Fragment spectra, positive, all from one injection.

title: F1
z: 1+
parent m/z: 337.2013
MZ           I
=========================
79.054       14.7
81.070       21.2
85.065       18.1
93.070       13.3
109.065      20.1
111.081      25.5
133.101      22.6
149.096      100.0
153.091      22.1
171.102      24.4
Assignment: Composition C19H29O5+; not identified further. RT = 1.9 min Collision energy 30.
Peak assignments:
  79.054: C6H7+
  81.070: C6H9+
  85.065: C5H9O+
  93.070: C7H9+
  109.065: C7H9O+
  111.081: C7H11O+
  133.101: C10H13+
  149.096: C10H13O+
  153.091: C9H13O2+
  171.102: C9H15O3+

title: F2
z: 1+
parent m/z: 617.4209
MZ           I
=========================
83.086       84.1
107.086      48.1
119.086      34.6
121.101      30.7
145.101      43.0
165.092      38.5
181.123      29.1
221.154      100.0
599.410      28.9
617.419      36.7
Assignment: C40H57O5+; most likely C40H56O5 as [M+H]+. No structure assigned. Likely class: Prenol lipids. RT = 2.0 min Collision energy 30.
Peak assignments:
  83.086: C6H11+
  107.086: C8H11+
  119.086: C9H11+
  121.101: C9H13+
  145.101: C11H13+
  165.092: C10H13O2+
  181.123: C11H17O2+
  221.154: C14H21O2+
  599.410: C40H55O4+ loss of H2O
  617.419: C40H57O5+ (precursor)

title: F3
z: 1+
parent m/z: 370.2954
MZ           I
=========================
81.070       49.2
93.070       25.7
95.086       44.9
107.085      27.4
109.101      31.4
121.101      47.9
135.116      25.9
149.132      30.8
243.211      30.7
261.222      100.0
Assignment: [M+NH4]+ of C21H36O4. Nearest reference: MG 18:3; the fit is partial. (monoacylglycerol). RT = 1.7 min Collision energy 30.
Peak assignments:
  81.070: C6H9+
  93.070: C7H9+
  95.086: C7H11+
  107.085: C8H11+
  109.101: C8H13+
  121.101: C9H13+
  135.116: C10H15+
  149.132: C11H17+
  243.211: C18H27+
  261.222: C18H29O+

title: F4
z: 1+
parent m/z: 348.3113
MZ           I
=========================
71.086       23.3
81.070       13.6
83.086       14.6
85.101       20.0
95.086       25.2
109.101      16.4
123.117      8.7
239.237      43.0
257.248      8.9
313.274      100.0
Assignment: [M+NH4]+ of MG 16:0, C19H38O4; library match, given at the level the spectrum supports. Belongs to monoacylglycerol. RT = 2.6 min Collision energy 30.
Peak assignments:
  71.086: C5H11+
  81.070: C6H9+
  83.086: C6H11+
  85.101: C6H13+
  95.086: C7H11+
  109.101: C8H13+
  123.117: C9H15+
  239.237: C16H31O+
  257.248: C16H33O2+ loss of C3H9NO2
  313.274: C19H37O3+ loss of H2O + NH3

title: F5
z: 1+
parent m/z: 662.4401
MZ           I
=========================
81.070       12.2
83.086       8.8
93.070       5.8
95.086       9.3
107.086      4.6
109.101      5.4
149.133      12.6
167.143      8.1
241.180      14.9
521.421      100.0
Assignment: Composition C34H65NO9P+; not identified further. Likely class: Glycerophospholipids. RT = 2.2 min Collision energy 30.
Peak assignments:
  81.070: C6H9+
  83.086: C6H11+
  93.070: C7H9+
  95.086: C7H11+
  107.086: C8H11+
  109.101: C8H13+
  149.133: C11H17+
  167.143: C11H19O+
  241.180: C14H25O3+
  521.421: C32H57O5+

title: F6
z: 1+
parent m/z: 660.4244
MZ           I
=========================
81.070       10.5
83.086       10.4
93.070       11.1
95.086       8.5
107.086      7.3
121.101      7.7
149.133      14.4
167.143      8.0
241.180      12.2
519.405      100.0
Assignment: Composition C34H63NO9P+; not identified further. Likely class: Glycerophospholipids. RT = 1.7 min Collision energy 30.
Peak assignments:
  81.070: C6H9+
  83.086: C6H11+
  93.070: C7H9+
  95.086: C7H11+
  107.086: C8H11+
  121.101: C9H13+
  149.133: C11H17+
  167.143: C11H19O+
  241.180: C14H25O3+
  519.405: C32H55O5+

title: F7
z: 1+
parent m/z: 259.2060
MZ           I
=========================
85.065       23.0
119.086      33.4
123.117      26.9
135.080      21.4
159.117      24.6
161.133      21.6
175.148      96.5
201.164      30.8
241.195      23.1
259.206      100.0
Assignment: Composition C18H27O+; not identified further. RT = 2.1 min Collision energy 30.
Peak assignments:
  85.065: C5H9O+
  119.086: C9H11+
  123.117: C9H15+
  135.080: C9H11O+
  159.117: C12H15+
  161.133: C12H17+ loss of C6H10O
  175.148: C13H19+ loss of C5H8O
  201.164: C15H21+ loss of C3H6O
  241.195: C18H25+ loss of H2O
  259.206: C18H27O+ (precursor)

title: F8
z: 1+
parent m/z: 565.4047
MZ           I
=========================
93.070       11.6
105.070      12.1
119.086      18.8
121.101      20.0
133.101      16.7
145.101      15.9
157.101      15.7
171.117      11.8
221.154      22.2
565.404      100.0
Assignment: Composition C40H53O2+; not identified further. Likely class: Prenol lipids. RT = 2.4 min Collision energy 30.
Peak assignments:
  93.070: C7H9+
  105.070: C8H9+
  119.086: C9H11+
  121.101: C9H13+
  133.101: C10H13+
  145.101: C11H13+
  157.101: C12H13+
  171.117: C13H15+
  221.154: C14H21O2+
  565.404: C40H53O2+ (precursor)

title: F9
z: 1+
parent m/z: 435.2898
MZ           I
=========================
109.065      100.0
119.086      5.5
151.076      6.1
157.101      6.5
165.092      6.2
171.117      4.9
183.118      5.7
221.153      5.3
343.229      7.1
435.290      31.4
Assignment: Composition C29H39O3+; not identified further. RT = 1.9 min Collision energy 30.
Peak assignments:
  109.065: C7H9O+
  119.086: C9H11+
  151.076: C9H11O2+
  157.101: C12H13+
  165.092: C10H13O2+
  171.117: C13H15+
  183.118: C14H15+
  221.153: C14H21O2+
  435.290: C29H39O3+ (precursor)

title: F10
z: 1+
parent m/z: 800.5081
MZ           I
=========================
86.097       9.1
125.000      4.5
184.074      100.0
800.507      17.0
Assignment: Composition C42H75NO11P+; not identified further. RT = 2.4 min Collision energy 30.
Peak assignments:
  86.097: C5H12N+
  125.000: C2H6O4P+
  184.074: C5H15NO4P+
  800.507: C42H75NO11P+ (precursor)

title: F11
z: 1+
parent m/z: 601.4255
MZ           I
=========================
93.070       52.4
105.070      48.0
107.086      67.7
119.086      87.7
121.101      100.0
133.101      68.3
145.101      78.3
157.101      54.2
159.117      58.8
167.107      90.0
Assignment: Composition C40H57O4+; not identified further. RT = 2.4 min Collision energy 30.
Peak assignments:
  93.070: C7H9+
  105.070: C8H9+
  107.086: C8H11+
  119.086: C9H11+
  121.101: C9H13+
  133.101: C10H13+
  145.101: C11H13+
  157.101: C12H13+
  159.117: C12H15+
  167.107: C10H15O2+

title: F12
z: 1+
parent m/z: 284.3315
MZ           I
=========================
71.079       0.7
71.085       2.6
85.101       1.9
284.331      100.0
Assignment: Composition C19H42N+; not identified further. Likely class: Organonitrogen compounds. RT = 2.5 min Collision energy 30.
Peak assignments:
  71.085: C5H11+
  85.101: C6H13+
  284.331: C19H42N+ (precursor)

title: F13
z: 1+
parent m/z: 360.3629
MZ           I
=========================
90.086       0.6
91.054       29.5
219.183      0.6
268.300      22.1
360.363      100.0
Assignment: Cetalkonium, CCCCCCCCCCCCCCCC[N+](C)(C)Cc1ccccc1 or a close isomer (C25H46N, [M]+). Likely class: Benzene and substituted derivatives. RT = 2.1 min Collision energy 30.
Peak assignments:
  91.054: C7H7+
  268.300: C18H38N+ loss of C7H8
  360.363: C25H46N+ (precursor)
Ranked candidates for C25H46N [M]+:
  Cetalkonium, CCCCCCCCCCCCCCCC[N+](C)(C)Cc1ccccc1, p=91%
  something else, p=9%

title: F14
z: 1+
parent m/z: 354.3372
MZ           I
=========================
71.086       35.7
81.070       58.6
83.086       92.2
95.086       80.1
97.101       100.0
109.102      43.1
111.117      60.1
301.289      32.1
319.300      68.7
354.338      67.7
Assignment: Composition C22H44NO2+; not identified further. RT = 2.5 min Collision energy 30.
Peak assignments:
  71.086: C5H11+
  81.070: C6H9+
  83.086: C6H11+
  95.086: C7H11+
  97.101: C7H13+
  109.102: C8H13+
  111.117: C8H15+
  301.289: C22H37+ loss of 2 H2O + NH3
  319.300: C22H39O+ loss of H2O + NH3
  354.338: C22H44NO2+ (precursor)

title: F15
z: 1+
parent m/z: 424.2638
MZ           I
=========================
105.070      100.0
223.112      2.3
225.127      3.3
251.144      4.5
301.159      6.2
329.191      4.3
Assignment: Composition C30H34NO+; not identified further. RT = 2.4 min Collision energy 30.
Peak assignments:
  105.070: C8H9+
  251.144: C18H19O+
  301.159: C22H21O+
  329.191: C24H25O+ loss of C6H9N
Ranked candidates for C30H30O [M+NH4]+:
  2,4,5-tris(1-phenylethyl)phenol, CC(c1ccccc1)c1cc(C(C)c2ccccc2)c(C(C)c2ccccc2)cc1O, p=23%
  2,3,6-tris(1-phenylethyl)phenol, CC(c1ccccc1)c1ccc(C(C)c2ccccc2)c(C(C)c2ccccc2)c1O, p=14%
  2,4,6-tris(1-phenylethyl)phenol, CC(c1ccccc1)c1cc(C(C)c2ccccc2)c(O)c(C(C)c2ccccc2)c1, p=8%
  2,3,5-tris(1-phenylethyl)phenol, CC(c1ccccc1)c1cc(O)c(C(C)c2ccccc2)c(C(C)c2ccccc2)c1, p=5%
  3,4,5-tris(1-phenylethyl)phenol, CC(c1ccccc1)c1cc(O)cc(C(C)c2ccccc2)c1C(C)c1ccccc1, p=4%
  something else, p=46%

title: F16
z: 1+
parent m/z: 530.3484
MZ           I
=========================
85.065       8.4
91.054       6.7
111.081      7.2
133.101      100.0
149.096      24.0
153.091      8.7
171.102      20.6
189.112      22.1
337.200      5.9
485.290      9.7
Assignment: Composition C31H48NO6+; not identified further. RT = 1.9 min Collision energy 30.
Peak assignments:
  85.065: C5H9O+
  91.054: C7H7+
  111.081: C7H11O+
  133.101: C10H13+
  149.096: C10H13O+
  153.091: C9H13O2+
  171.102: C9H15O3+
  189.112: C9H17O4+
  485.290: C29H41O6+ loss of C2H7N

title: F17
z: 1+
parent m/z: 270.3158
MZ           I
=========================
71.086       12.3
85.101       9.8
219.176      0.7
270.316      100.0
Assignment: Composition C18H40N+; not identified further. Likely class: Organonitrogen compounds. RT = 2.4 min Collision energy 30.
Peak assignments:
  71.086: C5H11+
  85.101: C6H13+
  270.316: C18H40N+ (precursor)

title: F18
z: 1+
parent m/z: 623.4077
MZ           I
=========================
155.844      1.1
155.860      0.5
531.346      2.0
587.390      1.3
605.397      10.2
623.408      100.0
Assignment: C40H56NaO4+; most likely C40H56O4 as [M+Na]+. No structure assigned. Likely class: Prenol lipids. RT = 2.4 min Collision energy 30.
Peak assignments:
  531.346: C33H48NaO4+ loss of C7H8
  605.397: C40H54NaO3+ loss of H2O
  623.408: C40H56NaO4+ (precursor)
Ranked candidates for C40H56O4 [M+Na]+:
  9'-cis-neoxanthin, CC(C=C=C1C(C)(C)CC(O)CC1(C)O)=CC=CC(C)=CC=CC=C(C)C=CC=C(C)C=CC12OC1(C)CC(O)CC2(C)C, p=38%
  something else, p=62%

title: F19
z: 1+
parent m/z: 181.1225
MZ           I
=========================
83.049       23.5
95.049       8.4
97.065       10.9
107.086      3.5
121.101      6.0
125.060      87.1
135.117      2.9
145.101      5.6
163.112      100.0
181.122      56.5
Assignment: Composition C11H17O2+; not identified further. RT = 2.3 min Collision energy 30.
Peak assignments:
  83.049: C5H7O+ loss of C6H10O
  95.049: C6H7O+ loss of C5H10O
  97.065: C6H9O+ loss of C5H8O
  121.101: C9H13+ loss of C2H4O2
  125.060: C7H9O2+ loss of C4H8
  145.101: C11H13+ loss of 2 H2O
  163.112: C11H15O+ loss of H2O
  181.122: C11H17O2+ (precursor)

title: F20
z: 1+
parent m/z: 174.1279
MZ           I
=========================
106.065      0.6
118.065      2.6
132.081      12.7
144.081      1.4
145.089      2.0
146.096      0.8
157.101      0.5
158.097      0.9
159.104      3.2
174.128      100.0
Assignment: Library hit: 2,2,4-Trimethyl-1,2-dihydroquinoline; C12H15N; [M+H]+; CC1=CC(C)(C)Nc2ccccc21. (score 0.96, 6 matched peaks). RT = 1.7 min Collision energy 30.
Peak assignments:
  118.065: C8H8N+ loss of C4H8
  132.081: C9H10N+ loss of C3H6
  144.081: C10H10N+ loss of C2H6
  145.089: C10H11N+•
  158.097: C11H12N+ loss of CH4
  159.104: C11H13N+•
  174.128: C12H16N+ (precursor)

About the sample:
Sample origin: Arabidopsis thaliana
Acquired on: Thermo Q Exactive HF hybrid Orbitrap
Run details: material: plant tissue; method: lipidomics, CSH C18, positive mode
Title: Arabidopsis Nit1 knockout metabolomics
